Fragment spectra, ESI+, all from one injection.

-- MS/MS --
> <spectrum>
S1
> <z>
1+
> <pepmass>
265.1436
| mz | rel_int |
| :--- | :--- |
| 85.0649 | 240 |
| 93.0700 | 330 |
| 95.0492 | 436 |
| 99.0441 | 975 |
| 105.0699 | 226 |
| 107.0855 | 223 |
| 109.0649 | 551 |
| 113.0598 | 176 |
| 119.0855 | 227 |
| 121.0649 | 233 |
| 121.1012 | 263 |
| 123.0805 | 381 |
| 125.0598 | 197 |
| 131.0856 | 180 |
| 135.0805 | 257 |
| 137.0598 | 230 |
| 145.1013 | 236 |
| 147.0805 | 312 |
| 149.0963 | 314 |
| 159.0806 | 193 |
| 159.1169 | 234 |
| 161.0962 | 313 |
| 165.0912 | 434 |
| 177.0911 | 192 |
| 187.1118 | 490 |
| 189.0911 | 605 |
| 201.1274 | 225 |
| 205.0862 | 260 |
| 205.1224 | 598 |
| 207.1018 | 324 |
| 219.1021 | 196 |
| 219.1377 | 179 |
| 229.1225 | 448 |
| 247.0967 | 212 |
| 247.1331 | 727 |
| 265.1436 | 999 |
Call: The ion is C15H21O4+. It comes off at 229 s.
Fragment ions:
  265.1436 = C15H21O4+ (precursor)
  247.1331 = C15H19O3+
  229.1225 = C15H17O2+
  219.1377 = C14H19O2+
  219.1021 = C13H15O3+
  207.1018 = C12H15O3+
  205.1224 = C13H17O2+
  205.0862 = C12H13O3+
  201.1274 = C14H17O+
  189.0911 = C12H13O2+
  187.1118 = C13H15O+
  177.0911 = C11H13O2+
  161.0962 = C11H13O+
  159.1169 = C12H15+
  159.0806 = C11H11O+
  147.0805 = C10H11O+
  137.0598 = C8H9O2+
  131.0856 = C10H11+
  119.0855 = C9H11+
  113.0598 = C6H9O2+
  109.0649 = C7H9O+
  107.0855 = C8H11+
  105.0699 = C8H9+
  99.0441 = C5H7O2+
  95.0492 = C6H7O+
  93.0700 = C7H9+
  85.0649 = C5H9O+

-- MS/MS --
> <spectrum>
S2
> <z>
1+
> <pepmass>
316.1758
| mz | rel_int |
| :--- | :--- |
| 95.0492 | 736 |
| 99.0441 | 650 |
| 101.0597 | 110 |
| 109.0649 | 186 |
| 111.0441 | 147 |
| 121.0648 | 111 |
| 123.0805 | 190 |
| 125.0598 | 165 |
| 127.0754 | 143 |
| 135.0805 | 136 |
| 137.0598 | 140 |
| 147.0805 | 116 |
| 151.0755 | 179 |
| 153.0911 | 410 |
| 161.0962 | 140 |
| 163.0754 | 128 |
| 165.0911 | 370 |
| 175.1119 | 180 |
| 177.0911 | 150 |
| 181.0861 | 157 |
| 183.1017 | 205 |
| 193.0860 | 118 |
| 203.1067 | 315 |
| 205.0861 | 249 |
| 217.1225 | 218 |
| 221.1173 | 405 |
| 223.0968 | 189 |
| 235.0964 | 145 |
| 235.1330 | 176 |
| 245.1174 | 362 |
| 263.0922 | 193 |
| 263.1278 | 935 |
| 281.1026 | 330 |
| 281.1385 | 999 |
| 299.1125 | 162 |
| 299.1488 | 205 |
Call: Likely formula C15H22O6 ([M+NH4]+, ion C15H26NO6+). It comes off at 230 s.
Fragment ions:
  299.1488 = C15H23O6+
  281.1385 = C15H21O5+
  263.1278 = C15H19O4+
  245.1174 = C15H17O3+
  235.1330 = C14H19O3+
  235.0964 = C13H15O4+
  223.0968 = C12H15O4+
  221.1173 = C13H17O3+
  217.1225 = C14H17O2+
  205.0861 = C12H13O3+
  203.1067 = C13H15O2+
  183.1017 = C10H15O3+
  181.0861 = C10H13O3+
  175.1119 = C12H15O+
  163.0754 = C10H11O2+
  161.0962 = C11H13O+
  151.0755 = C9H11O2+
  147.0805 = C10H11O+
  137.0598 = C8H9O2+
  111.0441 = C6H7O2+
  109.0649 = C7H9O+
  101.0597 = C5H9O2+
  99.0441 = C5H7O2+
  95.0492 = C6H7O+

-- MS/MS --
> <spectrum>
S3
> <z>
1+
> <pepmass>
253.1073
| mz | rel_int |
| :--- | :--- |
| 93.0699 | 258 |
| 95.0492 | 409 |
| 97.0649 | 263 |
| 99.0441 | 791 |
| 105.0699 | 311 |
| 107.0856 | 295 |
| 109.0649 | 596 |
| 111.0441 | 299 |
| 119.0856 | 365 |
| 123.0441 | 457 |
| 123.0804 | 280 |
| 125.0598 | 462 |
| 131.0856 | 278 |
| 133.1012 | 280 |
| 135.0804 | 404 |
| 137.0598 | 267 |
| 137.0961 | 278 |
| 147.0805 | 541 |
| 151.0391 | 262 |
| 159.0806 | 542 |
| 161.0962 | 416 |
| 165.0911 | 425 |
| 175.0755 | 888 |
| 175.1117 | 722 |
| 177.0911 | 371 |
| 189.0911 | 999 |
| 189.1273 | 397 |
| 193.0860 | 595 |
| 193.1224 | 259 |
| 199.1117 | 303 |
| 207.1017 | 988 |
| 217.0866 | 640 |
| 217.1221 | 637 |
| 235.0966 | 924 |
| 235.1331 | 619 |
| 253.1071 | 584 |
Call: The ion is C13H17O5+. It comes off at 229 s.
Fragment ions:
  253.1071 = C13H17O5+ (precursor)
  235.0966 = C13H15O4+
  217.0866 = C13H13O3+
  207.1017 = C12H15O3+
  193.0860 = C11H13O3+
  189.0911 = C12H13O2+
  177.0911 = C11H13O2+
  175.1117 = C12H15O+
  175.0755 = C11H11O2+
  161.0962 = C11H13O+
  159.0806 = C11H11O+
  151.0391 = C8H7O3+
  147.0805 = C10H11O+
  137.0598 = C8H9O2+
  131.0856 = C10H11+
  123.0441 = C7H7O2+
  119.0856 = C9H11+
  111.0441 = C6H7O2+
  109.0649 = C7H9O+
  107.0856 = C8H11+
  105.0699 = C8H9+
  99.0441 = C5H7O2+
  97.0649 = C6H9O+
  95.0492 = C6H7O+
  93.0699 = C7H9+

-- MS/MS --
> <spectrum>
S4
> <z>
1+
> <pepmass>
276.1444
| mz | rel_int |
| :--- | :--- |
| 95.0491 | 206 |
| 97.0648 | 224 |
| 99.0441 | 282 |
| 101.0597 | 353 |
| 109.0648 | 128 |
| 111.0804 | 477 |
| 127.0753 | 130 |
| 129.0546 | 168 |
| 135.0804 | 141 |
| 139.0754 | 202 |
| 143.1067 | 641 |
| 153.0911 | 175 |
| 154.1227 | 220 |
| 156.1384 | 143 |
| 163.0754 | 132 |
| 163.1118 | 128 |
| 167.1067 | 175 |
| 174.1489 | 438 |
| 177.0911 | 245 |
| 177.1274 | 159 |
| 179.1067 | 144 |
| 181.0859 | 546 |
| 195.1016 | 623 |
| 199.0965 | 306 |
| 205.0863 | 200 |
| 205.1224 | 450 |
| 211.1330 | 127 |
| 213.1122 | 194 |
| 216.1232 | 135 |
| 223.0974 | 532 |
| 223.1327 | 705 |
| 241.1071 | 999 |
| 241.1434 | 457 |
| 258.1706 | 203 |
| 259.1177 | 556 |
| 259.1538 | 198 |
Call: The ion is C12H22NO6+. It comes off at 231 s.
Fragment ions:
  259.1177 = C12H19O6+
  241.1071 = C12H17O5+
  223.0974 = C12H15O4+
  216.1232 = C10H18NO4+
  213.1122 = C11H17O4+
  205.0863 = C12H13O3+
  199.0965 = C10H15O4+
  195.1016 = C11H15O3+
  181.0859 = C10H13O3+
  179.1067 = C11H15O2+
  177.0911 = C11H13O2+
  174.1489 = C9H20NO2+
  163.1118 = C11H15O+
  163.0754 = C10H11O2+
  156.1384 = C9H18NO+
  154.1227 = C9H16NO+
  143.1067 = C8H15O2+
  129.0546 = C6H9O3+
  111.0804 = C7H11O+
  109.0648 = C7H9O+
  101.0597 = C5H9O2+
  99.0441 = C5H7O2+
  97.0648 = C6H9O+
  95.0491 = C6H7O+

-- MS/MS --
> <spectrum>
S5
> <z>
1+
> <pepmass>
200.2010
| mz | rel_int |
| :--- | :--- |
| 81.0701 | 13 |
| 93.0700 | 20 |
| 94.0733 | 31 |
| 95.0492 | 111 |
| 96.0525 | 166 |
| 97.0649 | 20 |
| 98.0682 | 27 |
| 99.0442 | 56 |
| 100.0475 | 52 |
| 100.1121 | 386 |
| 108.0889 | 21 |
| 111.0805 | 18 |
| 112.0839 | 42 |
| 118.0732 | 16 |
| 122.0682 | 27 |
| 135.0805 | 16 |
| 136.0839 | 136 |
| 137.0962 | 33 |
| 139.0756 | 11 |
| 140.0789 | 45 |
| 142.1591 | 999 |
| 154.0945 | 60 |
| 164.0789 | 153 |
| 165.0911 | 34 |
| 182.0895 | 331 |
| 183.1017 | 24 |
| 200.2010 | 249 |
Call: Likely formula C12H25NO ([M+H]+, ion C12H26NO+). It comes off at 232 s.
Fragment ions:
  200.2010 = C12H26NO+ (precursor)
  142.1591 = C9H20N+
  100.1121 = C6H14N+
Chance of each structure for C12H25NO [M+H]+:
  4-(dibutylamino)butan-2-one, CCCCN(CCCC)CCC(C)=O: 0.11
  other: 0.89

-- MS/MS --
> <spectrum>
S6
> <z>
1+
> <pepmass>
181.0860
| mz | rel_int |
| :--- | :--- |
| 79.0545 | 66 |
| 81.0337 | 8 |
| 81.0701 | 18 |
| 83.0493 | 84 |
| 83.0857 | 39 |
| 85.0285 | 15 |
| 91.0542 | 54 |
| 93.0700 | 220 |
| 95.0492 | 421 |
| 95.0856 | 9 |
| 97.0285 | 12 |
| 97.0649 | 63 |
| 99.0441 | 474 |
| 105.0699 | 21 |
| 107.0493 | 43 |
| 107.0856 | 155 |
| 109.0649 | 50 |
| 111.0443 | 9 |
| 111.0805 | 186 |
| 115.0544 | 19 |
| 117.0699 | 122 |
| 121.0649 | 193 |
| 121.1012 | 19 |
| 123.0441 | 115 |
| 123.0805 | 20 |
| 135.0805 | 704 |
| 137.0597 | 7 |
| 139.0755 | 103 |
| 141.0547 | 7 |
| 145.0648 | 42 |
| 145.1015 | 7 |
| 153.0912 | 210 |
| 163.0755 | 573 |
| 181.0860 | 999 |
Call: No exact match. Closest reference: 3,4-dihydroxyphenylglycol, OCC(O)c1ccc(O)c(O)c1 ([M+H-H2O]+ 153.0546), shifted by +28.0313 (+C2H4). That gives C10H13O3+. The scaffold is a hypothesis. Possibly an in-source product of S2. It comes off at 232 s.
Fragment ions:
  181.0860 = C10H13O3+ (precursor)
  163.0755 = C10H11O2+
  137.0597 = C8H9O2+
  123.0441 = C7H7O2+
  111.0805 = C7H11O+
  111.0443 = C6H7O2+
  107.0856 = C8H11+
  107.0493 = C7H7O+
  97.0649 = C6H9O+
  95.0492 = C6H7O+
  93.0700 = C7H9+
  83.0493 = C5H7O+
  81.0701 = C6H9+
  79.0545 = C6H7+

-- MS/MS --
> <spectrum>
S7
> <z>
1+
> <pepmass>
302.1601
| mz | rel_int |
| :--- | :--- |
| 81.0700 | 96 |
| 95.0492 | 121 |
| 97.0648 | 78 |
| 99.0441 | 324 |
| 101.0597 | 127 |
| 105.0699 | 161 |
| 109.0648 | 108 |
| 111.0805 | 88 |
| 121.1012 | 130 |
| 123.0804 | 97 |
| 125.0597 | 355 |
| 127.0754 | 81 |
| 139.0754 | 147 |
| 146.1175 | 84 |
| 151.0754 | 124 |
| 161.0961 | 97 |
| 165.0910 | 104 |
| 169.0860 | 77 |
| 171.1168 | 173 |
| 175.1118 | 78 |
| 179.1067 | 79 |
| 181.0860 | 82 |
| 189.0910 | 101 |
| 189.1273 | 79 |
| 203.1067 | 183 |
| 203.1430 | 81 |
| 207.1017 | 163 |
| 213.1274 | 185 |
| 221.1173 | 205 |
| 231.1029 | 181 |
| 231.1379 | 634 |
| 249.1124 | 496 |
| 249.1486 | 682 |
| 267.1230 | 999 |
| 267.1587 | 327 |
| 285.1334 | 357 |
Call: Likely formula C14H20O6 ([M+NH4]+, ion C14H24NO6+). It comes off at 230 s.
Fragment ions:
  285.1334 = C14H21O6+
  267.1230 = C14H19O5+
  249.1124 = C14H17O4+
  221.1173 = C13H17O3+
  207.1017 = C12H15O3+
  203.1067 = C13H15O2+
  189.1273 = C13H17O+
  189.0910 = C12H13O2+
  181.0860 = C10H13O3+
  179.1067 = C11H15O2+
  175.1118 = C12H15O+
  171.1168 = C13H15+
  169.0860 = C9H13O3+
  161.0961 = C11H13O+
  151.0754 = C9H11O2+
  111.0805 = C7H11O+
  109.0648 = C7H9O+
  105.0699 = C8H9+
  101.0597 = C5H9O2+
  99.0441 = C5H7O2+
  97.0648 = C6H9O+
  95.0492 = C6H7O+
  81.0700 = C6H9+

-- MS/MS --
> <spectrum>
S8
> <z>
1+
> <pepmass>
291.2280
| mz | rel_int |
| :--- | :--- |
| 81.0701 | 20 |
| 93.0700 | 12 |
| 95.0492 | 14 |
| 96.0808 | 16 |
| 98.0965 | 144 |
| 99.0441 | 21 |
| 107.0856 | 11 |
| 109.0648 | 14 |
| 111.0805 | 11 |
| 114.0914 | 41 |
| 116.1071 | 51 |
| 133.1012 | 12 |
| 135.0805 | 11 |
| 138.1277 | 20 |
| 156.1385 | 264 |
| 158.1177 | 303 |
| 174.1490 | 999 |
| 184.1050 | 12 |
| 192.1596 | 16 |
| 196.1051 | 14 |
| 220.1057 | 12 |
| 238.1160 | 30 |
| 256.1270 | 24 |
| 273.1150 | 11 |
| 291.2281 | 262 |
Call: Likely formula C14H30N2O4 ([M+H]+, ion C14H31N2O4+). It comes off at 229 s.
Fragment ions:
  291.2281 = C14H31N2O4+ (precursor)
  174.1490 = C9H20NO2+
  158.1177 = C8H16NO2+
  156.1385 = C9H18NO+
  116.1071 = C6H14NO+
  114.0914 = C6H12NO+
  98.0965 = C6H12N+

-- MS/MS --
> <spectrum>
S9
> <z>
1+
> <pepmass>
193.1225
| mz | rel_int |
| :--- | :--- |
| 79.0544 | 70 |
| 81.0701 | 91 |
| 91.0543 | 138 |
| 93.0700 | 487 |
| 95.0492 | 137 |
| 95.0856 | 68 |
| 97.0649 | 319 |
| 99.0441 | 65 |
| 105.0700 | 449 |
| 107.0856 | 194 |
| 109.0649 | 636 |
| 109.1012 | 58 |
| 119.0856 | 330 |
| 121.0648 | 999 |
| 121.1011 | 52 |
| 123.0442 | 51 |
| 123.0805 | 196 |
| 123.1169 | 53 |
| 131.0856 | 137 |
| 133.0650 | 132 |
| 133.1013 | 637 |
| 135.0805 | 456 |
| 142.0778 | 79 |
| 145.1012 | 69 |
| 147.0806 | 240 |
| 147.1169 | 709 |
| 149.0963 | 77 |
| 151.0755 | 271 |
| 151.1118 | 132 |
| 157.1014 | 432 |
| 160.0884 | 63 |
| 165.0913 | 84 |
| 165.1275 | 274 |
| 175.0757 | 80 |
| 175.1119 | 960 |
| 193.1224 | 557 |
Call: The ion is C12H17O2+. It comes off at 231 s.
Fragment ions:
  193.1224 = C12H17O2+ (precursor)
  175.1119 = C12H15O+
  165.1275 = C11H17O+
  157.1014 = C12H13+
  151.0755 = C9H11O2+
  147.1169 = C11H15+
  147.0806 = C10H11O+
  133.0650 = C9H9O+
  131.0856 = C10H11+
  123.1169 = C9H15+
  123.0442 = C7H7O2+
  119.0856 = C9H11+
  109.1012 = C8H13+
  109.0649 = C7H9O+
  107.0856 = C8H11+
  105.0700 = C8H9+
  99.0441 = C5H7O2+
  97.0649 = C6H9O+
  95.0856 = C7H11+
  95.0492 = C6H7O+
  93.0700 = C7H9+
  91.0543 = C7H7+
  81.0701 = C6H9+
  79.0544 = C6H7+

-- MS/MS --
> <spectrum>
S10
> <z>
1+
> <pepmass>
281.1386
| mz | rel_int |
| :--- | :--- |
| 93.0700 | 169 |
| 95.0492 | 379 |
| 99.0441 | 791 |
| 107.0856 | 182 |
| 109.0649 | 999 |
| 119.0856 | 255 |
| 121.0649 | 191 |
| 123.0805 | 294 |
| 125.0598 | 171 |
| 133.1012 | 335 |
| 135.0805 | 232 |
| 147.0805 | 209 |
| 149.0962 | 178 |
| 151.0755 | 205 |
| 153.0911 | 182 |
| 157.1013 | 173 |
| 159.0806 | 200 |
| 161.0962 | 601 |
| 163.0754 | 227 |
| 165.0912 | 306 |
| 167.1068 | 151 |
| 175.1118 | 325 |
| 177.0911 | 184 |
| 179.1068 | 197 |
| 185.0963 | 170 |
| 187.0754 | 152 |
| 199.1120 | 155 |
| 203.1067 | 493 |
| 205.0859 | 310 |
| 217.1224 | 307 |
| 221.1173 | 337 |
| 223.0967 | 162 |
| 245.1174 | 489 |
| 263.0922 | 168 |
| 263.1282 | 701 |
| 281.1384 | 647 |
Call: The ion is C15H21O5+. It comes off at 232 s.
Fragment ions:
  281.1384 = C15H21O5+ (precursor)
  263.1282 = C15H19O4+
  245.1174 = C15H17O3+
  223.0967 = C12H15O4+
  221.1173 = C13H17O3+
  217.1224 = C14H17O2+
  205.0859 = C12H13O3+
  203.1067 = C13H15O2+
  199.1120 = C14H15O+
  187.0754 = C12H11O2+
  185.0963 = C13H13O+
  179.1068 = C11H15O2+
  177.0911 = C11H13O2+
  175.1118 = C12H15O+
  163.0754 = C10H11O2+
  161.0962 = C11H13O+
  159.0806 = C11H11O+
  157.1013 = C12H13+
  151.0755 = C9H11O2+
  147.0805 = C10H11O+
  119.0856 = C9H11+
  109.0649 = C7H9O+
  107.0856 = C8H11+
  99.0441 = C5H7O2+
  95.0492 = C6H7O+
  93.0700 = C7H9+

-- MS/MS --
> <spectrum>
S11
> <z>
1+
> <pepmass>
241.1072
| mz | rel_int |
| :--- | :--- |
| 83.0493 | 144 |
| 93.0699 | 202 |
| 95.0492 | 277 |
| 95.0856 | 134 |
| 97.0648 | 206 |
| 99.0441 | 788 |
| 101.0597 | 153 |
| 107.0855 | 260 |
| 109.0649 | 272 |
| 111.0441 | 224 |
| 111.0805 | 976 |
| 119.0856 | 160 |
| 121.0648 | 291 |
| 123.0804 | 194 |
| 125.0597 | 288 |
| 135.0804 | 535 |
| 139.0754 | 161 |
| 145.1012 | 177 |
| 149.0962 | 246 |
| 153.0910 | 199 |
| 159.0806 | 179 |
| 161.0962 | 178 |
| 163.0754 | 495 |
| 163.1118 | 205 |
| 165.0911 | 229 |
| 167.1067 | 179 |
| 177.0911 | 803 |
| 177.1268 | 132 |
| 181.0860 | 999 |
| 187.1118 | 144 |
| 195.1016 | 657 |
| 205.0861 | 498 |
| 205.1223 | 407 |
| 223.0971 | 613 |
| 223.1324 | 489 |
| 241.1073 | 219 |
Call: The ion is C12H17O5+. It comes off at 229 s.
Fragment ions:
  241.1073 = C12H17O5+ (precursor)
  223.0971 = C12H15O4+
  205.0861 = C12H13O3+
  195.1016 = C11H15O3+
  181.0860 = C10H13O3+
  177.0911 = C11H13O2+
  163.1118 = C11H15O+
  163.0754 = C10H11O2+
  161.0962 = C11H13O+
  159.0806 = C11H11O+
  119.0856 = C9H11+
  111.0805 = C7H11O+
  111.0441 = C6H7O2+
  109.0649 = C7H9O+
  107.0855 = C8H11+
  101.0597 = C5H9O2+
  99.0441 = C5H7O2+
  97.0648 = C6H9O+
  95.0856 = C7H11+
  95.0492 = C6H7O+
  93.0699 = C7H9+
  83.0493 = C5H7O+

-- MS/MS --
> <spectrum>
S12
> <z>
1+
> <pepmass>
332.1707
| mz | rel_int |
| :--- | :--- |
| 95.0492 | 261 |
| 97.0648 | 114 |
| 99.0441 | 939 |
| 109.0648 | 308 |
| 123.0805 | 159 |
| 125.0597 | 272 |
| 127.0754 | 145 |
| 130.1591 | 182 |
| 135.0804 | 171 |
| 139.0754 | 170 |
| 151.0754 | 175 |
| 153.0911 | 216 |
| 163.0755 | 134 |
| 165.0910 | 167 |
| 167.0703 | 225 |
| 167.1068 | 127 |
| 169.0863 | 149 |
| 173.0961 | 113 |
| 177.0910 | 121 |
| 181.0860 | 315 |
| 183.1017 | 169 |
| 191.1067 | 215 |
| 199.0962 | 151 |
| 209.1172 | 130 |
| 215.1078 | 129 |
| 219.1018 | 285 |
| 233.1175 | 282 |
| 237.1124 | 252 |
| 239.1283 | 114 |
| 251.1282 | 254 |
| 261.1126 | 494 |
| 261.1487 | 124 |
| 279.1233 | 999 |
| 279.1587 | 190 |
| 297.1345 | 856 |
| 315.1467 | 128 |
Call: Likely formula C15H22O7 ([M+NH4]+, ion C15H26NO7+). It comes off at 231 s.
Fragment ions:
  279.1233 = C15H19O5+
  261.1126 = C15H17O4+
  251.1282 = C14H19O4+
  239.1283 = C13H19O4+
  237.1124 = C13H17O4+
  233.1175 = C14H17O3+
  219.1018 = C13H15O3+
  215.1078 = C14H15O2+
  209.1172 = C12H17O3+
  199.0962 = C10H15O4+
  191.1067 = C12H15O2+
  183.1017 = C10H15O3+
  181.0860 = C10H13O3+
  177.0910 = C11H13O2+
  173.0961 = C12H13O+
  169.0863 = C9H13O3+
  167.0703 = C9H11O3+
  163.0755 = C10H11O2+
  151.0754 = C9H11O2+
  109.0648 = C7H9O+
  99.0441 = C5H7O2+
  97.0648 = C6H9O+
  95.0492 = C6H7O+

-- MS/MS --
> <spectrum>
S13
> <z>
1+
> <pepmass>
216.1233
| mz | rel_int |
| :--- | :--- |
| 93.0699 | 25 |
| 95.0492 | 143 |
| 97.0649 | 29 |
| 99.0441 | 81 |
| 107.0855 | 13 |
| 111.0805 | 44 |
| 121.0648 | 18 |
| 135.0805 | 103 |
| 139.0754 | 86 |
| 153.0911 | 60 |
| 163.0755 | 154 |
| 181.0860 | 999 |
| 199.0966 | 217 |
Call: The ion is C10H18NO4+. It comes off at 232 s.
Fragment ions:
  199.0966 = C10H15O4+
  181.0860 = C10H13O3+
  163.0755 = C10H11O2+
  111.0805 = C7H11O+
  99.0441 = C5H7O2+
  95.0492 = C6H7O+

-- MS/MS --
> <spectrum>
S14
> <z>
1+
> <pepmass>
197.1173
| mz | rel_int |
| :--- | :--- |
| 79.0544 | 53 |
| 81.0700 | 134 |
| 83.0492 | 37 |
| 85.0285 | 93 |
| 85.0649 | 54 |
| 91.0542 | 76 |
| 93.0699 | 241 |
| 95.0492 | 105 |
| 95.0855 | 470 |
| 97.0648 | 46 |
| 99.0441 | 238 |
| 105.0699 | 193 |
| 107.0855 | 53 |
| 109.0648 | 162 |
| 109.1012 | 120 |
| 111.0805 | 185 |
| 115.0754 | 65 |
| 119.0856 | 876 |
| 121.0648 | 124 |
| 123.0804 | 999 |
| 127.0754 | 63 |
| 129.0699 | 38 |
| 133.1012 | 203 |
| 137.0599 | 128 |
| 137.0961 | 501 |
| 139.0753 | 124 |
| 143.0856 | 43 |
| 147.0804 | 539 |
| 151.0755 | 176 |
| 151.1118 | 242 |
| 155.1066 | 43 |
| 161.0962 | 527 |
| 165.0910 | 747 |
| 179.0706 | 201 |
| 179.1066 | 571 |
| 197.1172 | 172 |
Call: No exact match. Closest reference: Methyl jasmonate, CCC=CCC1C(=O)CCC1CC(=O)OC ([M+H]+ 225.1485), shifted by -28.0313 (-C2H4). Formula C11H16O3, [M+H]+. The formula is firmer than the structure. It comes off at 230 s.
Fragment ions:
  197.1172 = C11H17O3+ (precursor)
  179.1066 = C11H15O2+
  161.0962 = C11H13O+
  151.0755 = C9H11O2+
  147.0804 = C10H11O+
  137.0599 = C8H9O2+
  119.0856 = C9H11+
  111.0805 = C7H11O+
  109.1012 = C8H13+
  109.0648 = C7H9O+
  107.0855 = C8H11+
  105.0699 = C8H9+
  97.0648 = C6H9O+
  95.0855 = C7H11+
  95.0492 = C6H7O+
  93.0699 = C7H9+
  91.0542 = C7H7+
  85.0649 = C5H9O+
  83.0492 = C5H7O+
  81.0700 = C6H9+
  79.0544 = C6H7+

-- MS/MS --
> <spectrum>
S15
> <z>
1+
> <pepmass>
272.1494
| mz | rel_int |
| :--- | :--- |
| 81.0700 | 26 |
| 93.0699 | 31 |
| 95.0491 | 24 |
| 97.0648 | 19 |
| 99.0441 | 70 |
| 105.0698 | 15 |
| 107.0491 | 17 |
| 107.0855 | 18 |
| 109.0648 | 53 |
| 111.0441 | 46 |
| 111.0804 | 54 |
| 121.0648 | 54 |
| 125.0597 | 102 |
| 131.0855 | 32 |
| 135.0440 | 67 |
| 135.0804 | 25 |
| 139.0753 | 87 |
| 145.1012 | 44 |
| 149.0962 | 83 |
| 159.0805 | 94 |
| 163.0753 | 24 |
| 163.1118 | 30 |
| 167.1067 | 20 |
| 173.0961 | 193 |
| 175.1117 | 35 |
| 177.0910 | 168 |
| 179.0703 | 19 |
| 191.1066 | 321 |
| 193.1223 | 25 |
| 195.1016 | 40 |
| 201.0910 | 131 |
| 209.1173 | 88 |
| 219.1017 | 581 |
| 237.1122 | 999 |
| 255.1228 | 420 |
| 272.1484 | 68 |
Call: Likely formula C13H18O5 ([M+NH4]+, ion C13H22NO5+). It comes off at 230 s.
Fragment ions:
  272.1484 = C13H22NO5+ (precursor)
  255.1228 = C13H19O5+
  237.1122 = C13H17O4+
  219.1017 = C13H15O3+
  209.1173 = C12H17O3+
  201.0910 = C13H13O2+
  191.1066 = C12H15O2+
  177.0910 = C11H13O2+
  173.0961 = C12H13O+
  159.0805 = C11H11O+
  135.0440 = C8H7O2+
  111.0804 = C7H11O+
  111.0441 = C6H7O2+
  109.0648 = C7H9O+
  99.0441 = C5H7O2+

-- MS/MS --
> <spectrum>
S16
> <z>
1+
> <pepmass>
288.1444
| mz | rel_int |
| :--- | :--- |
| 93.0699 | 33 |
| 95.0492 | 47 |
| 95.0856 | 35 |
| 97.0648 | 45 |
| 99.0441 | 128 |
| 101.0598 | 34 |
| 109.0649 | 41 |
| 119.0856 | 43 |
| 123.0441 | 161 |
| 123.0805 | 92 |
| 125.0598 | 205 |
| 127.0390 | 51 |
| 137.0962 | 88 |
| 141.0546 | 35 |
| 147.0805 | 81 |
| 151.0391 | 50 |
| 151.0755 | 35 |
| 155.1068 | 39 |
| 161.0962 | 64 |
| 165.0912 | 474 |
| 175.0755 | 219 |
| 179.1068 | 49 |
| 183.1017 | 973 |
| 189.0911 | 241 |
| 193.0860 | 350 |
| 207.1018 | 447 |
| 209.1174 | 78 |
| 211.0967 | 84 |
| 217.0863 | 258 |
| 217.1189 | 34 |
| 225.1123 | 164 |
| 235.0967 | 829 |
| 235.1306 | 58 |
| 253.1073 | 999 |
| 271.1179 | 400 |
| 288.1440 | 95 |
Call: Likely formula C13H18O6 ([M+NH4]+, ion C13H22NO6+). It comes off at 232 s.
Fragment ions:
  288.1440 = C13H22NO6+ (precursor)
  271.1179 = C13H19O6+
  253.1073 = C13H17O5+
  235.0967 = C13H15O4+
  225.1123 = C12H17O4+
  217.0863 = C13H13O3+
  211.0967 = C11H15O4+
  209.1174 = C12H17O3+
  207.1018 = C12H15O3+
  193.0860 = C11H13O3+
  189.0911 = C12H13O2+
  183.1017 = C10H15O3+
  179.1068 = C11H15O2+
  175.0755 = C11H11O2+
  161.0962 = C11H13O+
  151.0391 = C8H7O3+
  147.0805 = C10H11O+
  127.0390 = C6H7O3+
  123.0441 = C7H7O2+
  119.0856 = C9H11+
  109.0649 = C7H9O+
  99.0441 = C5H7O2+
  97.0648 = C6H9O+
  95.0492 = C6H7O+

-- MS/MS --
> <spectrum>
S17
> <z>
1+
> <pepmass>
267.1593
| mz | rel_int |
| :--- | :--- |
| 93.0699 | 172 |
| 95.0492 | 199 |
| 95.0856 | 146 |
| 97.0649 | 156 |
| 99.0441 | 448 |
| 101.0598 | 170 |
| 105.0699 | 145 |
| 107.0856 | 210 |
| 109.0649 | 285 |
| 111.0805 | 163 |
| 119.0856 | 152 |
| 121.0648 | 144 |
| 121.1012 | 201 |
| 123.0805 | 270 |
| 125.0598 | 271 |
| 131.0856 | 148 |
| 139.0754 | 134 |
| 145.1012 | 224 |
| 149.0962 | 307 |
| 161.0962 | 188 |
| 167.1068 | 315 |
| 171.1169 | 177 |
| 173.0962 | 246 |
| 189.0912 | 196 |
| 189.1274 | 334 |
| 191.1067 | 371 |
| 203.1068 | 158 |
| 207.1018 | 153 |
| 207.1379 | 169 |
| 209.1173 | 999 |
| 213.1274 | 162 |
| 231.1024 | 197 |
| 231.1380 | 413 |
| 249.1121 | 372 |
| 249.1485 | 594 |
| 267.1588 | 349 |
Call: The ion is C15H23O4+. It comes off at 228 s.
Fragment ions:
  267.1588 = C15H23O4+ (precursor)
  249.1485 = C15H21O3+
  231.1380 = C15H19O2+
  213.1274 = C15H17O+
  209.1173 = C12H17O3+
  207.1379 = C13H19O2+
  207.1018 = C12H15O3+
  203.1068 = C13H15O2+
  191.1067 = C12H15O2+
  189.1274 = C13H17O+
  189.0912 = C12H13O2+
  173.0962 = C12H13O+
  171.1169 = C13H15+
  161.0962 = C11H13O+
  131.0856 = C10H11+
  119.0856 = C9H11+
  111.0805 = C7H11O+
  109.0649 = C7H9O+
  107.0856 = C8H11+
  105.0699 = C8H9+
  101.0598 = C5H9O2+
  99.0441 = C5H7O2+
  97.0649 = C6H9O+
  95.0856 = C7H11+
  95.0492 = C6H7O+
  93.0699 = C7H9+

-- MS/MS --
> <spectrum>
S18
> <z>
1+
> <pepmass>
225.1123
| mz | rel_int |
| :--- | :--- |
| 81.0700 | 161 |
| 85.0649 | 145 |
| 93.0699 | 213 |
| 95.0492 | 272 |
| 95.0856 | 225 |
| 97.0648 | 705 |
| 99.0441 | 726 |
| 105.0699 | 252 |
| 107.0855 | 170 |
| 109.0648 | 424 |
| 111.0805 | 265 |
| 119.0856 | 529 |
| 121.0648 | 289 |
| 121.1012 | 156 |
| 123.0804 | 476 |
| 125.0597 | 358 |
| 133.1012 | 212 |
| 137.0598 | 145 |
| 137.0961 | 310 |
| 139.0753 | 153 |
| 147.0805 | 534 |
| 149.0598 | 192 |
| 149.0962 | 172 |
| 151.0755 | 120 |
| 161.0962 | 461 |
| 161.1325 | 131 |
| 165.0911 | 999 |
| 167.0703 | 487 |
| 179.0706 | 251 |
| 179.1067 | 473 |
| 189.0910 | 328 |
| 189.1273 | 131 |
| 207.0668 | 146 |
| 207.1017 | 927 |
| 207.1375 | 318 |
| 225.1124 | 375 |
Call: The ion is C12H17O4+. It comes off at 230 s.
Fragment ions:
  225.1124 = C12H17O4+ (precursor)
  207.1017 = C12H15O3+
  189.0910 = C12H13O2+
  179.1067 = C11H15O2+
  179.0706 = C10H11O3+
  167.0703 = C9H11O3+
  161.0962 = C11H13O+
  151.0755 = C9H11O2+
  149.0598 = C9H9O2+
  147.0805 = C10H11O+
  137.0598 = C8H9O2+
  119.0856 = C9H11+
  111.0805 = C7H11O+
  109.0648 = C7H9O+
  107.0855 = C8H11+
  105.0699 = C8H9+
  99.0441 = C5H7O2+
  97.0648 = C6H9O+
  95.0856 = C7H11+
  95.0492 = C6H7O+
  93.0699 = C7H9+
  85.0649 = C5H9O+
  81.0700 = C6H9+

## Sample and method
Source given for the study: environmental samples
Mass spectrometer: Q Exactive
Study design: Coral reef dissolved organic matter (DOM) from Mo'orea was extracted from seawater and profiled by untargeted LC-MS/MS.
Method: Q Exactive LC-MS/MS, PPL extract
Setting: coral reef, Mo'orea
Material: seawater DOM (PPL extract)
Project: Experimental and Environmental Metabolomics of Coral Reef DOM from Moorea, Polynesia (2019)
